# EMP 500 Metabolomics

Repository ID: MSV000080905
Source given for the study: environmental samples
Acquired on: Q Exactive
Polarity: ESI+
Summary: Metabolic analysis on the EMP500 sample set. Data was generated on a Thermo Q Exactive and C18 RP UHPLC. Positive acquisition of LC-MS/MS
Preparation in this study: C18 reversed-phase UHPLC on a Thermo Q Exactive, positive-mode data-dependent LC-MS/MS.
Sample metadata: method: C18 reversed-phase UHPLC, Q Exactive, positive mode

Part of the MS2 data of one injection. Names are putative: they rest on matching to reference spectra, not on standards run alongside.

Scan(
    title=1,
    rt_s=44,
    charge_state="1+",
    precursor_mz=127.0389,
    msms=[(53.039,2),(56.965,2),(69.034,3),(81.034,37,"C5H5O+ (loss of CH2O2)"),(84.960,16),(102.970,4),(109.028,100,"C6H5O2+ (loss of H2O)"),(110.031,5),(120.981,2),(127.039,14,"C6H7O3+ precursor")]
)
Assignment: Ion formula C6H7O3+; adduct and structure open.

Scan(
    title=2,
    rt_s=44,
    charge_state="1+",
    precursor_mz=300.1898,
    msms=[(70.065,59,"C4H8N+"),(86.096,21,"C5H12N+"),(89.060,15),(133.086,7),(183.149,10,"C10H19N2O+"),(187.108,100,"C8H15N2O3+"),(188.111,5),(211.144,9,"C11H19N2O2+ (loss of C3H7NO2)"),(283.174,5),(300.192,12,"C14H26N3O4+ precursor")]
)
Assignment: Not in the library, but it fragments like diprotin A (CCC(C)C(N)C(=O)N1CCCC1C(=O)NC(C(=O)O)C(C)CC) offset by -42.0470 = -C3H6. So [M+H]+ of C14H25N3O4. The formula is firmer than the structure.

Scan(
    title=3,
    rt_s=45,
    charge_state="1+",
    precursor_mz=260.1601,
    msms=[(84.044,18,"C4H6NO+"),(86.096,100,"C5H12N+"),(100.076,10,"C5H10NO+"),(101.071,72,"C4H9N2O+"),(129.066,35,"C5H9N2O2+"),(132.102,86,"C6H14NO2+"),(155.118,11,"C8H15N2O+"),(197.128,25,"C10H17N2O2+ (loss of CH5NO2)"),(243.134,17,"C11H19N2O4+ (loss of NH3)"),(260.160,92,"C11H22N3O4+ precursor")]
)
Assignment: Likely formula C11H21N3O4 ([M+H]+, ion C11H22N3O4+).

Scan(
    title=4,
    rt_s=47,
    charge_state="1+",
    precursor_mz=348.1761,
    msms=[(60.045,25,"C2H6NO+"),(74.060,36,"C3H8NO+"),(86.096,46,"C5H12N+"),(126.055,38,"C6H8NO2+"),(132.102,36,"C6H14NO2+"),(144.066,23,"C6H10NO3+"),(154.050,24,"C7H8NO3+"),(171.076,41,"C7H11N2O3+"),(189.087,100,"C7H13N2O4+"),(217.082,82,"C8H13N2O5+")]
)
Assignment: Likely formula C14H25N3O7 ([M+H]+, ion C14H26N3O7+).

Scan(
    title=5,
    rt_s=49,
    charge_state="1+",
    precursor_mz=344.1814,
    msms=[(70.065,100,"C4H8N+"),(72.081,6,"C4H10N+"),(86.096,26,"C5H12N+"),(89.060,9,"C4H9O2+"),(116.071,11,"C5H10NO2+"),(133.086,7,"C6H13O3+"),(183.149,11,"C10H19N2O+"),(211.144,9,"C11H19N2O2+"),(231.097,97,"C9H15N2O5+"),(344.182,14,"C15H26N3O6+ precursor")]
)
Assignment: Likely formula C15H25N3O6 ([M+H]+, ion C15H26N3O6+). Class: Polypeptides.
Chance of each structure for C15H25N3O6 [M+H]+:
Ile-Asp-Pro, CCC(C)C(N)C(=O)NC(CC(=O)O)C(=O)N1CCCC1C(=O)O 0.49
Leu-Asp-Pro, CC(C)CC(N)C(=O)NC(CC(=O)O)C(=O)N1CCCC1C(=O)O 0.11
none of these 0.40

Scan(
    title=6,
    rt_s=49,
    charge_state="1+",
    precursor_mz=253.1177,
    msms=[(60.045,59,"C2H6NO+"),(70.065,5,"C4H8N+"),(120.081,80,"C8H10N+"),(153.055,9),(166.086,100,"C9H12NO2+ (loss of C3H5NO2)"),(195.065,6),(207.113,24,"C11H15N2O2+ (loss of CH2O2)"),(235.107,6,"C12H15N2O3+ (loss of H2O)"),(235.144,4),(253.118,15,"C12H17N2O4+ precursor")]
)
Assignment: Tentative: Ser-phe (C12H16N2O4, [M+H]+), NC(CO)C(=O)NC(Cc1ccccc1)C(=O)O, or a close isomer.

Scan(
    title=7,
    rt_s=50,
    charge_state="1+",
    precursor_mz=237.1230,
    msms=[(70.065,6,"C4H8N+"),(86.096,5,"C5H12N+"),(101.060,5,"C5H9O2+"),(105.033,18,"C7H5O+"),(120.081,79,"C8H10N+"),(166.086,100,"C9H12NO2+ (loss of C3H5NO)"),(167.090,6),(174.091,13,"C11H12NO+ (loss of CH5NO2)"),(191.118,8,"C11H15N2O+ (loss of CH2O2)"),(237.123,51,"C12H17N2O3+ precursor")]
)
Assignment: Likely formula C12H16N2O3 ([M+H]+, ion C12H17N2O3+).
Chance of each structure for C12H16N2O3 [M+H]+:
Ala-phe, CC(N)C(=O)NC(Cc1ccccc1)C(=O)O 0.26
beta-Ala-Phe, NCCC(=O)NC(Cc1ccccc1)C(=O)O 0.05
2-[[2-(methylamino)acetyl]amino]-3-phenylpropanoic acid, CNCC(=O)NC(Cc1ccccc1)C(=O)O (in silico) 0.03
none of these 0.66

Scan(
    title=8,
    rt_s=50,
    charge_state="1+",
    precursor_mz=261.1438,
    msms=[(84.044,25,"C4H6NO+"),(86.096,100,"C5H12N+"),(87.100,5),(101.071,14),(102.055,4,"C4H8NO2+"),(129.066,6),(130.050,11,"C5H8NO3+"),(132.102,55,"C6H14NO2+"),(198.112,12,"C10H16NO3+ (loss of CH5NO2)"),(244.118,9,"C11H18NO5+ (loss of NH3)")]
)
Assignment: Level 3: C11H20N2O5 | [M+H]+ | gamma-Glutamylleucine or isomer | CC(C)CC(NC(=O)CCC(N)C(=O)O)C(=O)O

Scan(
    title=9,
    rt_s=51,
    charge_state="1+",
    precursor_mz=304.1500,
    msms=[(72.081,24,"C4H10N+"),(86.096,100,"C5H12N+"),(127.050,24,"C5H7N2O2+"),(132.102,53,"C6H14NO2+"),(143.118,25,"C7H15N2O+"),(145.061,27,"C5H9N2O3+"),(159.113,86,"C7H15N2O2+"),(173.056,22,"C6H9N2O4+"),(187.108,21,"C8H15N2O3+"),(240.135,23,"C11H18N3O3+ (loss of CH2O2 + H2O)")]
)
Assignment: Likely formula C12H21N3O6 ([M+H]+, ion C12H22N3O6+).
Chance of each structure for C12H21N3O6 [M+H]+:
Asp-Gly-Ile, CCC(C)C(NC(=O)CNC(=O)C(N)CC(=O)O)C(=O)O 0.06
Asp-Gly-Leu, CC(C)CC(NC(=O)CNC(=O)C(N)CC(=O)O)C(=O)O 0.05
none of these 0.89

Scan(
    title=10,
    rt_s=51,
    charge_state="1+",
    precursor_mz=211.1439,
    msms=[(87.044,16,"C4H7O2+"),(112.076,17,"C6H10NO+ (loss of C5H9NO)"),(120.081,14,"C8H10N+ (loss of C3H9NO2)"),(166.086,41,"C9H12NO2+ (loss of C2H7N)"),(176.107,15,"C11H14NO+ (loss of H2O + NH3)"),(192.102,16),(193.133,67,"C11H17N2O+ (loss of H2O)"),(194.081,31),(194.117,24,"C11H16NO2+ (loss of NH3)"),(211.144,100,"C11H19N2O2+ precursor")]
)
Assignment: Ion formula C11H19N2O2+; adduct and structure open.

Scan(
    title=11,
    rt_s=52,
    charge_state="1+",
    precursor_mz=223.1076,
    msms=[(73.029,5),(89.060,3),(120.081,100,"C8H10N+ phenylalanine immonium"),(121.084,4),(131.049,2,"C9H7O+ (loss of C2H8N2O2)"),(149.060,2,"C9H9O2+ (*C(Cc1ccccc1)C(=O)O)"),(166.086,60,"C9H12NO2+ (*NC(Cc1ccccc1)C(=O)O)"),(167.090,3),(177.102,20,"C10H13N2O+ (loss of CH2O2)"),(223.111,3)]
)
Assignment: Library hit: Glycyl-L-phenylalanine; C11H14N2O3; [M+H]+; NCC(=O)NC(Cc1ccccc1)C(=O)O.

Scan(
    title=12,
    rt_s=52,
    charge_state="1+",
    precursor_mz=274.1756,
    msms=[(70.065,6,"C4H8N+"),(72.081,47,"C4H10N+"),(86.096,7,"C5H12N+"),(115.087,7,"C5H11N2O+"),(118.086,12,"C5H12NO2+"),(129.102,100,"C6H13N2O+"),(130.106,4),(132.102,3),(143.081,4),(157.097,25,"C7H13N2O2+")]
)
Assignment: Likely formula C12H23N3O4 ([M+H]+, ion C12H24N3O4+).
Chance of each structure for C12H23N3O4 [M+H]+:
Gly-Val-Val, CC(C)C(NC(=O)C(NC(=O)CN)C(C)C)C(=O)O 0.45
Val-Gly-Val, CC(C)C(N)C(=O)NCC(=O)NC(C(=O)O)C(C)C 0.05
none of these 0.50

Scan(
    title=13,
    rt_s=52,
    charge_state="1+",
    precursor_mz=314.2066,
    msms=[(70.065,72,"C4H8N+"),(72.081,19,"C4H10N+"),(86.096,4,"C5H12N+"),(116.070,3),(136.076,2),(169.134,14,"C9H17N2O+"),(197.128,14,"C10H17N2O2+"),(215.139,100,"C10H19N2O3+ (loss of C5H9NO)"),(216.143,4),(314.206,14,"C15H28N3O4+ precursor")]
)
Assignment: Likely formula C15H27N3O4 ([M+H]+, ion C15H28N3O4+). Class: Carboxylic acids and derivatives.
Chance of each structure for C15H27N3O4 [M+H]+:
Val-Pro-Val, CC(C)C(N)C(=O)N1CCCC1C(=O)NC(C(=O)O)C(C)C 0.22
Pro-Val-Val, CC(C)C(NC(=O)C(NC(=O)C1CCCN1)C(C)C)C(=O)O 0.08
Val-Val-Pro, CC(C)C(N)C(=O)NC(C(=O)N1CCCC1C(=O)O)C(C)C 0.06
none of these 0.64

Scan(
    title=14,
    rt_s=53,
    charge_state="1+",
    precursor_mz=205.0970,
    msms=[(118.065,8,"C8H8N+ (loss of C3H5NO2)"),(132.081,4,"C9H10N+ (loss of C2H3NO2)"),(144.081,13,"C10H10N+ (loss of CH3NO2)"),(146.060,75,"C9H8NO+ (loss of C2H5NO)"),(147.063,4),(159.092,8,"C10H11N2+ (loss of CH2O2)"),(170.060,4,"C11H8NO+ (loss of H2O + NH3)"),(188.070,100,"C11H10NO2+ (loss of NH3)"),(189.074,6),(205.097,1,"C11H13N2O2+ precursor")]
)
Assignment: [M+H]+ of Tryptophan (C11H12N2O2); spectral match. NC(Cc1c[nH]c2ccccc12)C(=O)O Could also be O=C(O)CNCc1c[nH]c2ccccc12.

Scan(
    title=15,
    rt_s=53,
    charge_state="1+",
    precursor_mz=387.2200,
    msms=[(70.065,100,"C4H8N+"),(72.081,12,"C4H10N+"),(86.096,42,"C5H12N+"),(87.044,7,"C4H7O2+"),(89.060,15,"C4H9O2+"),(127.087,21,"C6H11N2O+"),(133.086,7,"C6H13O3+"),(155.082,24,"C7H11N2O2+"),(157.133,15,"C8H17N2O+"),(203.103,86,"C8H15N2O4+")]
)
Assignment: Likely formula C17H30N4O6 ([M+H]+, ion C17H31N4O6+). Class: Polypeptides.

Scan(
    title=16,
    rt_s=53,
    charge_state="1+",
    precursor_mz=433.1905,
    msms=[(70.065,29,"C4H8N+"),(72.081,30,"C4H10N+"),(86.096,100,"C5H12N+"),(102.055,49,"C4H8NO2+"),(116.070,40,"C5H10NO2+"),(132.102,22,"C6H14NO2+"),(173.056,21,"C6H9N2O4+"),(188.071,43,"C11H10NO2+"),(229.155,25,"C11H21N2O3+"),(302.097,20,"C11H16N3O7+")]
)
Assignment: Likely formula C17H28N4O9 ([M+H]+, ion C17H29N4O9+). Class: Polypeptides.

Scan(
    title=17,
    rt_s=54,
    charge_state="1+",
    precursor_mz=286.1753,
    msms=[(70.065,86,"C4H8N+"),(72.081,9,"C4H10N+"),(84.081,3,"C5H10N+"),(86.096,12,"C5H12N+"),(127.087,100,"C6H11N2O+"),(128.071,4),(155.081,59,"C7H11N2O2+"),(229.155,19,"C11H21N2O3+ (loss of C2H3NO)"),(269.148,4),(286.176,10,"C13H24N3O4+ precursor")]
)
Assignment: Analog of diprotin A (CCC(C)C(N)C(=O)N1CCCC1C(=O)NC(C(=O)O)C(C)CC); mass difference -56.0626, -C4H8. Formula C13H23N3O4, [M+H]+. The formula is firmer than the structure.

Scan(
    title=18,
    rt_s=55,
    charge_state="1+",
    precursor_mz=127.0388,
    msms=[(56.965,2),(69.034,3),(81.034,36,"C5H5O+ (loss of CH2O2)"),(81.070,2),(84.960,19),(102.970,4),(109.028,100,"C6H5O2+ (loss of H2O)"),(110.032,4),(120.981,3),(127.039,14,"C6H7O3+ precursor")]
)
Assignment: Ion formula C6H7O3+; adduct and structure open.

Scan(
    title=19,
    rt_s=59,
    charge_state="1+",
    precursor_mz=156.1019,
    msms=[(56.050,5,"C3H6N+"),(93.070,4,"C7H9+ (loss of CH5NO2)"),(95.085,4,"C7H11+ (loss of CH3NO2)"),(98.060,7,"C5H8NO+ (loss of C3H6O)"),(110.071,5),(111.080,5,"C7H11O+ (loss of CH3NO)"),(113.964,5),(138.091,17,"C8H12NO+ (loss of H2O)"),(139.075,14,"C8H11O2+ (loss of NH3)"),(156.102,100,"C8H14NO2+ precursor")]
)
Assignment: Ion formula C8H14NO2+; adduct and structure open.

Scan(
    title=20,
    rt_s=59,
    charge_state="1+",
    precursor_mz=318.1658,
    msms=[(70.065,43,"C4H8N+"),(84.045,13,"C4H6NO+"),(86.096,100,"C5H12N+"),(132.102,59,"C6H14NO2+"),(141.066,29,"C6H9N2O2+"),(157.097,13,"C7H13N2O2+"),(158.100,13),(159.076,85,"C6H11N2O3+"),(187.071,40,"C7H11N2O4+"),(230.159,21)]
)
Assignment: Likely formula C13H23N3O6 ([M+H]+, ion C13H24N3O6+).
Chance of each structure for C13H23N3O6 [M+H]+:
Glu-Gly-Leu, CC(C)CC(NC(=O)CNC(=O)C(N)CCC(=O)O)C(=O)O 0.16
Glu-Gly-Ile, CCC(C)C(NC(=O)CNC(=O)C(N)CCC(=O)O)C(=O)O 0.08
none of these 0.76
